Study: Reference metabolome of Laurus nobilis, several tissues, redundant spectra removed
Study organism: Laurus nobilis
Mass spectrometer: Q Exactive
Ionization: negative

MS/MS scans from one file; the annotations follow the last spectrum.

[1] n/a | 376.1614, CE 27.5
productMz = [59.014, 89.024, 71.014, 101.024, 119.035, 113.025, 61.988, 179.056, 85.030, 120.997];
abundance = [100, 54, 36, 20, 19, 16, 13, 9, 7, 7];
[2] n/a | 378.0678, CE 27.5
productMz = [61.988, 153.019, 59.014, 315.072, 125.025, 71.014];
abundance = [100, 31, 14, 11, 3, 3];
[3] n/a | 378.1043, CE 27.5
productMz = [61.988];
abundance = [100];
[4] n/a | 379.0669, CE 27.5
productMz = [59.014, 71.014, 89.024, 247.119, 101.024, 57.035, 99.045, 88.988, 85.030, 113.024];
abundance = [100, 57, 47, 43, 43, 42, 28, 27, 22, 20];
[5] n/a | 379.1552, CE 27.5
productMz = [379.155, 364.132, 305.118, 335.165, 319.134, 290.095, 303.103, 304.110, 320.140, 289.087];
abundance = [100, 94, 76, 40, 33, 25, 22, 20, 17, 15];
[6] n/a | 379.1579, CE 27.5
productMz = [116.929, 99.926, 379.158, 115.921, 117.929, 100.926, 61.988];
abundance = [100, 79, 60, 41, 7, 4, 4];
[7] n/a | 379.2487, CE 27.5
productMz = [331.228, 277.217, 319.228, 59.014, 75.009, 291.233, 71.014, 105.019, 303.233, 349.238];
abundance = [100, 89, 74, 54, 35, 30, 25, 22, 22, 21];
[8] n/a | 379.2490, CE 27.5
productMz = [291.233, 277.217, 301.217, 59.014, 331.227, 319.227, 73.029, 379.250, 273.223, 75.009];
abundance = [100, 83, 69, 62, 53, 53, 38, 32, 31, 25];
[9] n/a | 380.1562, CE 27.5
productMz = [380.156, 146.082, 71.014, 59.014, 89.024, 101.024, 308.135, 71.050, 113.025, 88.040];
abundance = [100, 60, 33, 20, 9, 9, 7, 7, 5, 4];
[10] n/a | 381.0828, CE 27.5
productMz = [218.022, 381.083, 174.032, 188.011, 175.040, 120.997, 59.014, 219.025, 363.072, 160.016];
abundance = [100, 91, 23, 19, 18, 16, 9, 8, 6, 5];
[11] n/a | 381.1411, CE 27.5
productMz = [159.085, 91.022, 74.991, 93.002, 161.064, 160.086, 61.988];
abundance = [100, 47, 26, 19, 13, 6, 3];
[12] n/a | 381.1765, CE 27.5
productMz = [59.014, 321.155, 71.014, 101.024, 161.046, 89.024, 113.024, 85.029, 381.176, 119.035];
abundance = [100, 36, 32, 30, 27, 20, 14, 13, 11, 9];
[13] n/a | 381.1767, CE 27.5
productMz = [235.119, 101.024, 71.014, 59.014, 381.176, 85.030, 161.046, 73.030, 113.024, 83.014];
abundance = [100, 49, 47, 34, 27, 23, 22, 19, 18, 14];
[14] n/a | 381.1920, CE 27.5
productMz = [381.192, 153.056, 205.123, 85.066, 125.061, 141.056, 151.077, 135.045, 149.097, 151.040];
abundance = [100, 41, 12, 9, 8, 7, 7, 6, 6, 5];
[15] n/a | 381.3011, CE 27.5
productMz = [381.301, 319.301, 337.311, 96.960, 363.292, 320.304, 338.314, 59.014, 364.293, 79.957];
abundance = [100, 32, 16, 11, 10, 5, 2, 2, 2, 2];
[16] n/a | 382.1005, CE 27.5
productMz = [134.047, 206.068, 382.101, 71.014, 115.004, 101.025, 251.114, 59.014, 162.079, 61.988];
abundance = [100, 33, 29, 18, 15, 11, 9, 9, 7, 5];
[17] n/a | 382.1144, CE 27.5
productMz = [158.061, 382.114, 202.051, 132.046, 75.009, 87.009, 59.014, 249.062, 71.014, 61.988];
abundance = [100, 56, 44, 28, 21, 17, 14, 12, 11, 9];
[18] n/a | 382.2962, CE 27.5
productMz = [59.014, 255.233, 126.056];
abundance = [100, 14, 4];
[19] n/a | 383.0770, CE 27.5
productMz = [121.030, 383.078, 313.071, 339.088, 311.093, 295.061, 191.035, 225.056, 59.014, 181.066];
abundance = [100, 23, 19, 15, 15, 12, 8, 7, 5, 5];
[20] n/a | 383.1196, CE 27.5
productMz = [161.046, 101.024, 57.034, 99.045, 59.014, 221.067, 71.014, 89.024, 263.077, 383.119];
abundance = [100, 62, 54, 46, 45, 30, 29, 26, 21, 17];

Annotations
1 (376.1614): Ion formula C16H26NO9-; adduct and structure open.
Annotated peaks: 59.014 C2H3O2- | 71.014 C3H3O2- | 85.030 C4H5O2- | 89.024 C3H5O3- | 101.024 C4H5O3- | 113.025 C5H5O3- | 119.035 C4H7O4- | 179.056 C6H11O6-
2 (378.0678): The ion is best explained as C13H16NO12-.
Annotated peaks: 59.014 C2H3O2- | 153.019 C7H5O4-
3 (378.1043): Precursor ion composition C14H20NO11-; no structure assigned.
4 (379.0669): Best formula C17H16O10 as [M-H]-; not identified further.
Annotated peaks: 57.035 C3H5O- | 59.014 C2H3O2- | 71.014 C3H3O2- | 85.030 C4H5O2- | 88.988 C2HO4- | 89.024 C3H5O3- | 99.045 C5H7O2- | 101.024 C4H5O3- | 113.024 C5H5O3-
5 (379.1552): Ion formula C23H23O5-; adduct and structure open.
Annotated peaks: 290.095 C19H14O3-• | 303.103 C20H15O3- | 319.134 C21H19O3- | 335.165 C22H23O3- | 364.132 C22H20O5-• | 379.155 C23H23O5- precursor
6 (379.1579): Unknown.
7 (379.2487): Ion formula C22H35O5-; adduct and structure open.
Annotated peaks: 59.014 C2H3O2- | 71.014 C3H3O2- | 75.009 C2H3O3- | 105.019 C3H5O4- | 277.217 C18H29O2- | 291.233 C19H31O2- | 303.233 C20H31O2- | 331.228 C21H31O3- | 349.238 C21H33O4-
8 (379.2490): Ion formula C22H35O5-; adduct and structure open.
Annotated peaks: 59.014 C2H3O2- | 73.029 C3H5O2- | 75.009 C2H3O3- | 273.223 C19H29O- | 277.217 C18H29O2- | 291.233 C19H31O2- | 301.217 C20H29O2- | 379.250 C22H35O5- precursor
9 (380.1562): Ion formula C15H26NO10-; adduct and structure open. Class: Fatty Acyls.
Annotated peaks: 59.014 C2H3O2- | 71.014 C3H3O2- | 71.050 C4H7O- | 88.040 C3H6NO2- | 89.024 C3H5O3- | 101.024 C4H5O3- | 113.025 C5H5O3- | 146.082 C6H12NO3- | 380.156 C15H26NO10- precursor
10 (381.0828): Likely formula C17H18O10 ([M-H]-, ion C17H17O10-).
Structure candidates for C17H18O10 [M-H]-, most likely first: O=C(O)c1cc(O)c2cccc(O)c2c1OC1OC(CO)C(O)C(O)C1O (0.22) | O=C(O)c1cc(OC2OC(CO)C(O)C(O)C2O)c2c(O)cccc2c1O (in silico) (0.04) | not listed (0.74)
Annotated peaks: 59.014 C2H3O2- | 174.032 C10H6O3-• | 175.040 C10H7O3- | 218.022 C11H6O5-• | 381.083 C17H17O10- precursor
11 (381.1411): Unassigned.
12 (381.1765): Ion formula C16H29O10-; adduct and structure open.
Annotated peaks: 59.014 C2H3O2- | 71.014 C3H3O2- | 85.029 C4H5O2- | 89.024 C3H5O3- | 101.024 C4H5O3- | 113.024 C5H5O3- | 119.035 C4H7O4- | 161.046 C6H9O5- | 381.176 C16H29O10- precursor
13 (381.1767): Ion formula C16H29O10-; adduct and structure open.
Annotated peaks: 59.014 C2H3O2- | 71.014 C3H3O2- | 73.030 C3H5O2- | 83.014 C4H3O2- | 85.030 C4H5O2- | 101.024 C4H5O3- | 113.024 C5H5O3- | 161.046 C6H9O5- | 235.119 C10H19O6- | 381.176 C16H29O10- precursor
14 (381.1920): Likely formula C20H30O7 ([M-H]-, ion C20H29O7-).
Annotated peaks: 85.066 C5H9O- | 125.061 C7H9O2- | 135.045 C8H7O2- | 141.056 C7H9O3- | 149.097 C10H13O- | 151.040 C8H7O3- | 151.077 C9H11O2- | 153.056 C8H9O3- | 205.123 C13H17O2- | 381.192 C20H29O7- precursor
15 (381.3011): Likely formula C23H42O4 ([M-H]-, ion C23H41O4-).
Annotated peaks: 59.014 C2H3O2- | 319.301 C22H39O- | 337.311 C22H41O2- | 363.292 C23H39O3- | 381.301 C23H41O4- precursor
16 (382.1005): Level 3: C14H17N5O8 | [M-H]- | S-N6-succinyladenosine or isomer | O=C(O)CC(Nc1ncnc2c1ncn2C1OC(CO)C(O)C1O)C(=O)O.
Annotated peaks: 71.014 C3H3O2- | 115.004 C4H3O4- | 134.047 C5H4N5- | 206.068 C8H8N5O2- | 382.101 C14H16N5O8- precursor
17 (382.1144): Likely formula C17H21NO9 ([M-H]-, ion C17H20NO9-).
Structure candidates for C17H21NO9 [M-H]-, most likely first: O=C(O)C(Cc1c[nH]c2ccc(O)cc12)OC1OC(CO)C(O)C(O)C1O (in silico) (0.09) | O=C(O)C(CC1C(=O)Nc2ccccc21)OC1OC(CO)C(O)C(O)C1O (in silico) (0.03) | not listed (0.88)
Annotated peaks: 59.014 C2H3O2- | 71.014 C3H3O2- | 75.009 C2H3O3- | 87.009 C3H3O3- | 132.046 C8H6NO- | 158.061 C10H8NO- | 202.051 C11H8NO3- | 249.062 C9H13O8- | 382.114 C17H20NO9- precursor
18 (382.2962): C22H40NO4- fits the precursor and fragments; [M-H]- of C22H41NO4. Structure not assigned.
Annotated peaks: 59.014 C2H3O2- | 255.233 C16H31O2-
19 (383.0770): Likely formula C20H16O8 ([M-H]-, ion C20H15O8-).
Structure candidates for C20H16O8 [M-H]-, most likely first: O=C1OCCOC(=O)c2ccc(cc2)C(=O)OCCOC(=O)c2ccc1cc2 (0.34) | O=C1OCCOC(=O)c2ccccc2C(=O)OCCOC(=O)c2ccccc21 (0.15) | O=C1OCCOC(=O)c2cccc(c2)C(=O)OCCOC(=O)c2cccc1c2 (0.09) | not listed (0.42)
Annotated peaks: 59.014 C2H3O2- | 121.030 C7H5O2- | 181.066 C13H9O- | 191.035 C10H7O4- | 225.056 C14H9O3- | 295.061 C17H11O5- | 311.093 C18H15O5- | 339.088 C19H15O6- | 383.078 C20H15O8- precursor
20 (383.1196): Ion formula C14H23O12-; adduct and structure open. Class: Organooxygen compounds.
Annotated peaks: 57.034 C3H5O- | 59.014 C2H3O2- | 71.014 C3H3O2- | 89.024 C3H5O3- | 99.045 C5H7O2- | 101.024 C4H5O3- | 161.046 C6H9O5- | 221.067 C8H13O7- | 383.119 C14H23O12- precursor
